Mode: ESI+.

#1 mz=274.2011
95.085(10.9) = C7H11+; 119.085(8.1) = C9H11+; 133.101(7.0) = C10H13+; 147.117(9.9) = C11H15+; 161.132(49.3) = C12H17+; 171.117(8.8) = C13H15+; 179.143(44.9) = C12H19O+ (loss of C2H9NO3); 189.127(25.5) = C13H17O+ (loss of CH11NO3); 207.138(100.0) = C13H19O2+ (loss of CH9NO2); 211.169(10.3) = C13H23O2+ (loss of CH5NO2); 225.148(21.7) = C13H21O3+ (loss of CH7NO); 239.164(68.7) = C14H23O3+ (loss of H2O + NH3); 243.159(83.1) = C13H23O4+ (loss of CH5N); 257.174(17.2) = C14H25O4+ (loss of NH3)
Interpretation: The ion is C14H28NO4+. Observed at 9.7 min.

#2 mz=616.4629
99.080(4.1) = C6H11O+; 115.075(12.3) = C6H11O2+; 117.091(100.0) = C6H13O2+; 175.133(41.6) = C9H19O3+; 233.175(14.6) = C12H25O4+
Interpretation: PPG (10), CC(O)COC(C)COC(C)COC(C)COC(C)COC(C)COC(C)COC(C)COC(C)COC(C)CO or a close isomer (C30H62O11, [M+NH4]+). Likely class: Organooxygen compounds. Observed at 9.2 min.
Structure candidates for C30H62O11 [M+NH4]+, most likely first: 0.48 PPG (10), CC(O)COC(C)COC(C)COC(C)COC(C)COC(C)COC(C)COC(C)COC(C)COC(C)CO; 0.10 CC(O)COC(C)COC(C)COC(C)COC(C)COCC(C)OCC(C)OCC(C)OCC(C)OCC(C)O; 0.42 something else

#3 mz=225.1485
85.065(14.7) = C5H9O+; 91.054(19.6) = C7H7+; 107.086(22.9) = C8H11+; 109.101(28.3) = C8H13+; 117.070(18.6) = C9H9+; 119.086(31.7) = C9H11+; 121.101(18.0) = C9H13+; 133.101(34.7) = C10H13+ (loss of C3H8O3); 147.117(15.9) = C11H15+ (loss of C2H6O3); 149.133(100.0) = C11H17+ (loss of C2H4O3); 161.096(26.5) = C11H13O+ (loss of C2H8O2); 189.164(13.9); 193.122(14.2) = C12H17O2+ (loss of CH4O); 225.148(15.8) = precursor
Interpretation: The ion is C13H21O3+. Observed at 9.5 min.

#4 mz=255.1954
95.086(28.1) = C7H11+; 107.086(38.7) = C8H11+; 109.101(58.4) = C8H13+; 113.060(18.1) = C6H9O2+; 121.101(39.8) = C9H13+; 135.117(25.8) = C10H15+; 137.096(20.3) = C9H13O+; 161.133(22.9) = C12H17+ (loss of C3H10O3); 177.128(19.1) = C12H17O+ (loss of C3H10O2); 177.164(27.8) = C13H21+ (loss of C2H6O3); 179.143(24.4) = C12H19O+ (loss of C3H8O2); 191.179(66.4) = C14H23+ (loss of CH2O2 + H2O); 219.174(46.2) = C15H23O+ (loss of 2 H2O); 237.185(100.0) = C15H25O2+ (loss of H2O)
Interpretation: The ion is C15H27O3+. Observed at 9.4 min.

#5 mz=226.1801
81.070(22.5) = C6H9+; 83.086(20.4) = C6H11+; 93.070(10.1) = C7H9+; 95.086(20.1) = C7H11+; 97.101(14.3) = C7H13+; 107.086(19.3) = C8H11+; 121.101(16.0) = C9H13+; 163.148(35.7) = C12H19+ (loss of CH5NO2); 173.133(9.9) = C13H17+ (loss of 2 H2O + NH3); 180.175(74.3) = C12H22N+ (loss of CH2O2); 181.159(10.5) = C12H21O+ (loss of CH3NO); 198.185(9.3); 208.170(16.5) = C13H22NO+ (loss of H2O); 226.180(100.0) = precursor
Interpretation: Level 3: related to the [M+H-H2O]+ ion of Brassylic acid, O=C(O)CCCCCCCCCCCC(=O)O, with +HN -O (-0.9840 Da). That gives C13H24NO2+. Most simply O replaced by NH (such as acid to amide), position undetermined. The scaffold is a hypothesis. Observed at 9.2 min.

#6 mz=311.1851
91.054(40.7) = C7H7+; 107.086(11.6) = C8H11+; 109.101(11.5) = C8H13+; 153.055(11.9) = C8H9O3+; 191.107(15.4) = C12H15O2+; 209.117(100.0) = C12H17O3+; 219.102(14.8); 233.153(13.6) = C15H21O2+ (loss of C2H6O3); 237.112(71.7) = C13H17O4+ (loss of C4H10O); 255.123(13.3) = C13H19O5+ (loss of C4H8); 261.149(14.9) = C16H21O3+ (loss of CH6O2); 279.159(13.7) = C16H23O4+ (loss of CH4O); 293.175(12.2) = C17H25O4+ (loss of H2O); 311.187(13.9) = precursor
Interpretation: The ion is C17H27O5+. Observed at 9.3 min.

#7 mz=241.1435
107.086(28.6) = C8H11+; 111.044(63.0) = C6H7O2+; 121.101(50.0) = C9H13+; 135.117(43.8) = C10H15+; 145.101(26.3) = C11H13+ (loss of C2H8O4); 149.096(23.9) = C10H13O+ (loss of C3H8O3); 153.127(54.6) = C10H17O+ (loss of C3H4O3); 163.112(100.0) = C11H15O+ (loss of C2H6O3); 167.107(34.2) = C10H15O2+ (loss of C3H6O2); 181.122(89.4) = C11H17O2+ (loss of C2H4O2); 191.107(84.6) = C12H15O2+ (loss of CH6O2); 209.117(45.3) = C12H17O3+ (loss of CH4O); 223.169(30.4); 227.128(48.4) = C12H19O4+ (loss of CH2)
Interpretation: The ion is C13H21O4+. Observed at 9.3 min.

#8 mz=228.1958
81.070(41.7) = C6H9+; 83.086(33.9) = C6H11+; 93.070(12.6) = C7H9+; 95.085(100.0) = C7H11+; 97.101(27.5) = C7H13+; 109.101(65.0) = C8H13+; 111.080(10.6) = C7H11O+; 119.085(20.4) = C9H11+; 133.101(24.3) = C10H13+ (loss of C3H13NO2); 147.117(13.4) = C11H15+ (loss of C2H11NO2); 151.148(11.2) = C11H19+ (loss of C2H7NO2); 175.148(70.1) = C13H19+ (loss of 2 H2O + NH3); 193.158(29.3) = C13H21O+ (loss of H2O + NH3); 228.196(12.4) = precursor
Interpretation: The ion is C13H26NO2+. Likely class: Fatty Acyls. Observed at 9.4 min.

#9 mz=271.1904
95.086(20.4) = C7H11+; 119.086(27.7) = C9H11+; 123.080(19.9) = C8H11O+; 133.101(26.2) = C10H13+; 147.117(29.4) = C11H15+; 161.133(60.4) = C12H17+; 171.117(34.7) = C13H15+; 179.107(24.6); 179.143(20.8) = C12H19O+ (loss of C3H8O3); 189.127(69.6) = C13H17O+ (loss of C2H10O3); 207.102(21.4); 207.138(100.0) = C13H19O2+ (loss of C2H8O2); 230.248(23.8); 239.164(36.1) = C14H23O3+ (loss of CH4O)
Interpretation: Ion C15H27O4+, likely [M+H]+ of C15H26O4; structure open. Observed at 9.1 min.

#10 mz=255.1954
81.070(34.8) = C6H9+; 95.086(30.3) = C7H11+; 107.086(27.7) = C8H11+; 111.044(73.7) = C6H7O2+; 145.101(27.3); 149.133(31.9) = C11H17+; 159.117(27.5) = C12H15+ (loss of C3H12O3); 167.143(100.0) = C11H19O+ (loss of C4H8O2); 177.127(30.7) = C12H17O+ (loss of C3H10O2); 195.138(54.6) = C12H19O2+ (loss of C3H8O); 205.122(35.6); 223.133(50.5); 237.185(52.5) = C15H25O2+ (loss of H2O); 241.143(75.4)
Interpretation: The ion is C15H27O3+. Observed at 9.8 min.

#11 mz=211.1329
81.070(65.4) = C6H9+; 91.054(45.5) = C7H7+; 95.086(31.3) = C7H11+; 105.070(55.5) = C8H9+; 109.065(31.3) = C7H9O+; 119.086(76.9) = C9H11+ (loss of C3H8O3); 123.117(41.0) = C9H15+ (loss of C3H4O3); 133.101(100.0) = C10H13+ (loss of C2H6O3); 137.096(32.9) = C9H13O+ (loss of C3H6O2); 147.117(100.0) = C11H15+ (loss of CH2O2 + H2O); 151.112(58.1) = C10H15O+ (loss of C2H4O2); 169.101(59.7); 179.107(36.5) = C11H15O2+ (loss of CH4O); 211.133(61.3) = precursor
Interpretation: The ion is C12H19O3+. Observed at 9.1 min.

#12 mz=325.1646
109.065(8.0) = C7H9O+; 121.101(9.3) = C9H13+; 123.081(10.9) = C8H11O+; 151.076(6.5) = C9H11O2+; 163.112(5.5) = C11H15O+; 169.086(11.0) = C9H13O3+; 173.096(5.5) = C12H13O+; 187.112(5.9) = C13H15O+; 197.081(100.0) = C10H13O4+; 215.107(6.2) = C14H15O2+; 233.117(8.2) = C14H17O3+ (loss of C3H8O3); 247.132(5.0) = C15H19O3+ (loss of C2H6O3); 261.112(5.8) = C15H17O4+ (loss of C2H8O2); 293.139(11.4) = C16H21O5+ (loss of CH4O)
Interpretation: Ion C17H25O6+, likely [M+H]+ of C17H24O6; structure open. Observed at 9.1 min.

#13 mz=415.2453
83.086(30.2) = C6H11+; 98.984(53.4) = H4O4P+; 101.096(32.1) = C6H13O+; 125.000(24.6) = C2H6O4P+; 143.010(94.5) = C2H8O5P+; 197.057(16.0) = C6H14O5P+; 199.073(100.0) = C6H16O5P+; 243.099(98.5) = C8H20O6P+; 297.146(48.6) = C12H26O6P+; 299.162(28.9) = C12H28O6P+; 315.157(15.8) = C12H28O7P+; 343.188(19.2) = C14H32O7P+ (loss of C4H8O); 397.236(13.9) = C18H38O7P+ (loss of H2O); 415.249(17.7) = precursor
Interpretation: C18H39O8P, [M+H]+, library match (level 2). SMILES CCCCOCCOP(=O)(OCCOCCCC)OCCOCCC(C)O. Observed at 9.2 min.

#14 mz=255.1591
95.086(24.0) = C7H11+; 97.101(25.6) = C7H13+; 107.086(27.8) = C8H11+; 121.101(28.7) = C9H13+; 135.117(27.4) = C10H15+; 149.133(30.2) = C11H17+; 159.117(21.7) = C12H15+ (loss of C2H8O4); 165.091(31.2) = C10H13O2+ (loss of C4H10O2); 177.127(56.8) = C12H17O+ (loss of C2H6O3); 195.138(28.8) = C12H19O2+ (loss of C2H4O2); 205.122(91.8) = C13H17O2+ (loss of CH6O2); 223.133(100.0) = C13H19O3+ (loss of CH4O); 237.185(32.2); 255.156(28.6) = precursor
Interpretation: Ion C14H23O4+, likely [M+H]+ of C14H22O4; structure open. Observed at 9.8 min.

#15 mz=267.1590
95.049(39.6) = C6H7O+; 105.034(74.9) = C7H5O+; 147.117(38.2) = C11H15+; 151.039(68.7) = C8H7O3+; 163.076(40.7) = C10H11O2+; 189.128(54.3) = C13H17O+ (loss of C2H6O3); 207.102(67.5) = C12H15O3+ (loss of C3H8O); 207.138(91.9) = C13H19O2+ (loss of C2H4O2); 217.123(39.2) = C14H17O2+ (loss of CH6O2); 226.180(47.0); 235.133(100.0) = C14H19O3+ (loss of CH4O); 249.185(34.9); 251.178(63.8); 267.159(58.6) = precursor
Interpretation: The ion is C15H23O4+. Observed at 9.2 min.

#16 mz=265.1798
95.049(26.3) = C6H7O+; 121.065(13.4) = C8H9O+; 135.080(13.6) = C9H11O+; 145.101(11.1) = C11H13+; 149.060(46.5) = C9H9O2+; 173.132(19.9) = C13H17+ (loss of C3H8O3); 187.148(12.8) = C14H19+ (loss of C2H6O3); 191.107(20.9) = C12H15O2+ (loss of C4H10O); 205.122(53.7) = C13H17O2+ (loss of C3H8O); 205.158(22.0) = C14H21O+ (loss of C2H4O2); 215.143(20.8) = C15H19O+ (loss of CH6O2); 233.117(56.1); 233.154(100.0) = C15H21O2+ (loss of CH4O); 265.180(85.3) = precursor
Interpretation: The ion is C16H25O3+. Observed at 9.7 min.

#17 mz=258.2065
81.070(10.1) = C6H9+; 83.086(6.5) = C6H11+; 93.070(4.2) = C7H9+; 95.086(8.6) = C7H11+; 97.101(5.0) = C7H13+; 107.086(8.1) = C8H11+; 121.101(7.1) = C9H13+; 163.148(22.7) = C12H19+ (loss of C2H9NO3); 173.132(8.0) = C13H17+ (loss of CH11NO3); 180.175(23.9) = C12H22N+ (loss of C2H6O3); 181.159(9.9) = C12H21O+ (loss of C2H7NO2); 208.170(9.4) = C13H22NO+ (loss of CH6O2); 223.169(11.8) = C14H23O2+ (loss of H2O + NH3); 226.180(100.0) = C13H24NO2+ (loss of CH4O)
Interpretation: The ion is C14H28NO3+. Likely class: Fatty Acyls. Observed at 9.3 min.

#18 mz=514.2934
81.070(13.8) = C6H9+; 86.097(23.8) = C5H12N+; 93.070(17.4) = C7H9+; 95.049(16.6) = C6H7O+; 95.086(13.7) = C7H11+; 104.107(92.2) = C5H14NO+; 105.070(15.6) = C8H9+; 107.086(17.1) = C8H11+; 109.065(16.7) = C7H9O+; 123.081(17.4) = C8H11O+; 184.073(100.0) = C5H15NO4P+; 447.195(14.1); 496.283(26.1) = C26H43NO6P+ (loss of H2O); 514.301(26.9)
Interpretation: Fragments are those of a lysophosphatidylcholine. Mass fits LPC 18:5, C26H44NO7P, as [M+H]+. Observed at 9.5 min.

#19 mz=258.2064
81.070(13.6) = C6H9+; 83.085(8.7) = C6H11+; 93.070(5.1) = C7H9+; 95.085(10.9) = C7H11+; 97.101(7.0) = C7H13+; 107.085(10.7) = C8H11+; 121.101(8.6) = C9H13+; 163.148(27.6) = C12H19+ (loss of C2H9NO3); 173.132(10.8) = C13H17+ (loss of CH11NO3); 180.174(29.9) = C12H22N+ (loss of C2H6O3); 181.158(12.6) = C12H21O+ (loss of C2H7NO2); 198.185(5.1) = C12H24NO+ (loss of C2H4O2); 208.169(17.9) = C13H22NO+ (loss of CH6O2); 226.180(100.0) = C13H24NO2+ (loss of CH4O)
Interpretation: The ion is C14H28NO3+. Likely class: Fatty Acyls. Observed at 9.2 min.

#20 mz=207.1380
91.054(17.7) = C7H7+; 95.086(20.2) = C7H11+; 105.070(35.6) = C8H9+; 107.086(17.3) = C8H11+; 119.086(53.0) = C9H11+ (loss of C4H8O2); 123.081(16.1) = C8H11O+ (loss of C5H8O); 133.101(38.0) = C10H13+ (loss of C3H6O2); 147.081(45.9) = C10H11O+ (loss of C3H8O); 147.117(46.0) = C11H15+ (loss of C2H4O2); 149.133(40.0) = C11H17+ (loss of C2H2O2); 161.133(40.8) = C12H17+ (loss of CH2O2); 179.143(86.3) = C12H19O+ (loss of CO); 189.128(20.3) = C13H17O+ (loss of H2O); 207.138(100.0) = precursor
Interpretation: The ion is C13H19O2+. Observed at 9.5 min.

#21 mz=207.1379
93.070(18.2) = C7H9+; 95.086(17.8) = C7H11+; 105.070(27.2) = C8H9+; 107.086(20.9) = C8H11+; 119.086(32.6) = C9H11+ (loss of C4H8O2); 123.080(19.1) = C8H11O+ (loss of C5H8O); 133.101(33.9) = C10H13+ (loss of C3H6O2); 147.081(28.3) = C10H11O+ (loss of C3H8O); 147.117(50.0) = C11H15+ (loss of C2H4O2); 161.133(46.7) = C12H17+ (loss of CH2O2); 171.117(31.4) = C13H15+ (loss of 2 H2O); 179.143(32.8) = C12H19O+ (loss of CO); 189.127(66.7) = C13H17O+ (loss of H2O); 207.138(100.0) = precursor
Interpretation: The ion is C13H19O2+. Observed at 9.7 min.

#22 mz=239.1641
95.086(32.2) = C7H11+; 105.070(29.4) = C8H9+; 119.086(44.3) = C9H11+; 123.080(31.6) = C8H11O+; 133.101(32.6) = C10H13+; 147.117(37.2) = C11H15+ (loss of C3H8O3); 161.133(67.9) = C12H17+ (loss of C2H6O3); 165.070(65.0); 165.127(53.1) = C11H17O+ (loss of C3H6O2); 179.106(38.2) = C11H15O2+ (loss of C3H8O); 179.143(73.6) = C12H19O+ (loss of C2H4O2); 189.127(35.7) = C13H17O+ (loss of CH6O2); 207.138(100.0) = C13H19O2+ (loss of CH4O); 239.163(58.2) = precursor
Interpretation: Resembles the [M+H]+ spectrum of Methyl jasmonate (CCC=CCC1C(=O)CCC1CC(=O)OC, m/z 225.1485); the precursor differs by +CH2. Formula C14H22O3, [M+H]+. The link is tentative. Observed at 9.6 min.

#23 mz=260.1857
81.070(4.9) = C6H9+; 105.070(4.4) = C8H9+; 123.117(4.8) = C9H15+; 147.117(32.3) = C11H15+; 157.101(4.1) = C12H13+; 165.128(19.6) = C11H17O+ (loss of C2H9NO3); 175.112(8.1) = C12H15O+ (loss of CH11NO3); 193.122(11.8) = C12H17O2+ (loss of CH9NO2); 211.133(11.5) = C12H19O3+ (loss of CH7NO); 225.149(5.5) = C13H21O3+ (loss of H2O + NH3); 229.144(100.0) = C12H21O4+ (loss of CH5N); 243.159(11.3) = C13H23O4+ (loss of NH3)
Interpretation: The ion is C13H26NO4+. Observed at 9.1 min.

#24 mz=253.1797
95.086(13.5) = C7H11+; 119.086(16.3) = C9H11+; 133.101(15.8) = C10H13+; 137.060(22.8) = C8H9O2+; 137.096(12.0) = C9H13O+; 161.096(14.2); 175.148(13.8) = C13H19+ (loss of C2H6O3); 179.107(100.0) = C11H15O2+ (loss of C4H10O); 193.122(15.8) = C12H17O2+ (loss of C3H8O); 193.159(16.5) = C13H21O+ (loss of C2H4O2); 221.118(22.9); 221.154(31.1) = C14H21O2+ (loss of CH4O); 235.112(16.1); 253.180(15.3) = precursor
Interpretation: The ion is C15H25O3+. Observed at 9.7 min.

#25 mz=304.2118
109.101(4.3) = C8H13+; 113.060(4.6) = C6H9O2+; 153.127(24.4) = C10H17O+; 159.117(4.5) = C12H15+; 163.112(4.5) = C11H15O+; 167.143(5.1) = C11H19O+; 177.127(14.5) = C12H17O+; 187.112(6.2) = C13H15O+; 195.138(6.4) = C12H19O2+; 205.122(27.1) = C13H17O2+ (loss of C2H13NO3); 223.133(41.2) = C13H19O3+ (loss of C2H11NO2); 241.143(100.0) = C13H21O4+ (loss of C2H9NO); 255.159(41.1) = C14H23O4+ (loss of CH7NO); 268.300(7.2)
Interpretation: The ion is C15H30NO5+. Observed at 9.6 min.

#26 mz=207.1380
91.054(27.8) = C7H7+; 105.070(41.7) = C8H9+; 119.086(74.2) = C9H11+ (loss of C4H8O2); 121.101(18.0) = C9H13+ (loss of C4H6O2); 133.065(20.7) = C9H9O+ (loss of C4H10O); 133.101(59.4) = C10H13+ (loss of C3H6O2); 147.081(95.7) = C10H11O+ (loss of C3H8O); 147.117(75.6) = C11H15+ (loss of C2H4O2); 151.075(24.9) = C9H11O2+ (loss of C4H8); 161.133(38.4) = C12H17+ (loss of CH2O2); 175.075(21.6); 179.143(18.1) = C12H19O+ (loss of CO); 189.127(41.4) = C13H17O+ (loss of H2O); 207.138(100.0) = precursor
Interpretation: The ion is C13H19O2+. Observed at 9.1 min.

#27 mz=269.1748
95.049(62.7) = C6H7O+; 95.086(87.3) = C7H11+; 107.086(70.7) = C8H11+; 109.101(85.5) = C8H13+; 111.044(82.7) = C6H7O2+; 121.101(84.9) = C9H13+; 135.117(66.9) = C10H15+; 191.143(83.1) = C13H19O+ (loss of C2H6O3); 195.101(71.0) = C11H15O3+ (loss of C4H10O); 209.117(76.1) = C12H17O3+ (loss of C3H8O); 209.153(68.3) = C13H21O2+ (loss of C2H4O2); 219.138(69.1) = C14H19O2+ (loss of CH6O2); 237.149(100.0) = C14H21O3+ (loss of CH4O); 255.159(63.8) = C14H23O4+ (loss of CH2)
Interpretation: The ion is C15H25O4+. Observed at 9.5 min.

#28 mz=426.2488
104.107(100.0); 285.112(25.1); 285.148(28.1); 299.164(38.1) = C19H23O3+; 317.138(33.3); 327.159(27.1) = C20H23O4+ (loss of C2H13NO3); 331.154(39.5) = C19H23O5+ (loss of C3H13NO2); 331.190(25.1) = C20H27O4+ (loss of C2H9NO3); 349.164(29.9) = C19H25O6+ (loss of C3H11NO); 359.148(26.7); 359.186(44.7) = C21H27O5+ (loss of CH9NO2); 377.158(46.8); 377.196(42.6) = C21H29O6+ (loss of CH7NO); 391.216(31.0)
Interpretation: The ion is C22H36NO7+. Observed at 9.2 min.

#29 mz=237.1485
107.086(24.4) = C8H11+; 119.086(29.2) = C9H11+; 121.101(38.5) = C9H13+; 133.101(28.9) = C10H13+; 135.117(26.3) = C10H15+; 145.101(23.2) = C11H13+ (loss of C3H8O3); 159.117(68.8) = C12H15+ (loss of C2H6O3); 161.133(100.0) = C12H17+ (loss of C2H4O3); 177.128(54.2) = C12H17O+ (loss of C2H4O2); 177.164(48.7); 205.122(89.2) = C13H17O2+ (loss of CH4O); 219.138(66.5) = C14H19O2+ (loss of H2O); 219.174(39.6); 237.148(55.0) = precursor
Interpretation: The ion is C14H21O3+. Possibly an in-source product of scan 27. Observed at 9.6 min.

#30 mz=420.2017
85.065(20.5) = C5H9O+; 109.065(16.5) = C7H9O+; 115.039(31.9) = C5H7O3+; 127.075(16.5) = C7H11O2+; 215.070(20.4) = C13H11O3+; 269.117(38.4) = C17H17O3+; 293.117(14.8) = C19H17O3+; 297.112(26.4); 311.128(85.3) = C19H19O4+; 329.138(21.9) = C19H21O5+ (loss of C3H9NO2); 339.122(19.7) = C20H19O5+ (loss of C2H11NO2); 343.154(41.3) = C20H23O5+ (loss of C2H7NO2); 371.148(23.8) = C21H23O6+ (loss of CH7NO); 403.175(100.0) = C22H27O7+ (loss of NH3)
Interpretation: The ion is C22H30NO7+. Observed at 9.3 min.

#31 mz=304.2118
81.070(16.4) = C6H9+; 95.086(12.7) = C7H11+; 125.060(16.8) = C7H9O2+; 135.117(18.0) = C10H15+; 149.132(11.8) = C11H17+; 159.117(35.0) = C12H15+; 177.127(100.0) = C12H17O+; 179.143(13.2) = C12H19O+; 205.122(21.4) = C13H17O2+ (loss of C2H13NO3); 209.154(99.1) = C13H21O2+ (loss of C2H9NO3); 223.133(29.1) = C13H19O3+ (loss of C2H11NO2); 237.149(12.0) = C14H21O3+ (loss of CH9NO2); 241.143(10.8) = C13H21O4+ (loss of C2H9NO); 255.159(37.6) = C14H23O4+ (loss of CH7NO)
Interpretation: The ion is C15H30NO5+. Observed at 9.4 min.

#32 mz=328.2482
81.070(5.1); 95.086(6.1); 99.080(4.1); 123.080(6.7) = C8H11O+; 140.107(28.2) = C8H14NO+; 141.091(4.4); 158.118(100.0) = C8H16NO2+; 176.128(43.1) = C8H18NO3+; 235.133(6.0); 310.238(13.6) = C18H32NO3+ (loss of H2O); 328.248(40.2) = precursor
Interpretation: C18H33NO4, [M+H]+: C1CCCCCC(C)OC(=O)CC(O)C(CC(C)C)NC(=O)C1 or an isomer (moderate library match). Observed at 9.1 min.

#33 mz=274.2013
95.086(5.0) = C7H11+; 119.086(5.2) = C9H11+; 147.117(6.9) = C11H15+; 161.133(26.2) = C12H17+; 179.143(39.2) = C12H19O+ (loss of C2H9NO3); 189.127(16.5) = C13H17O+ (loss of CH11NO3); 197.154(5.9) = C12H21O2+ (loss of C2H7NO2); 207.138(100.0) = C13H19O2+ (loss of CH9NO2); 211.169(7.3) = C13H23O2+ (loss of CH5NO2); 225.149(13.8) = C13H21O3+ (loss of CH7NO); 239.164(58.4) = C14H23O3+ (loss of H2O + NH3); 243.159(7.4) = C13H23O4+ (loss of CH5N); 257.175(18.1) = C14H25O4+ (loss of NH3)
Interpretation: The ion is C14H28NO4+. Observed at 9.5 min.

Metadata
MS platform: Q Exactive
This injection: run type: standard; material: DOM standard
Study: Moorea2021 Diel PearlJam Recharge
Repository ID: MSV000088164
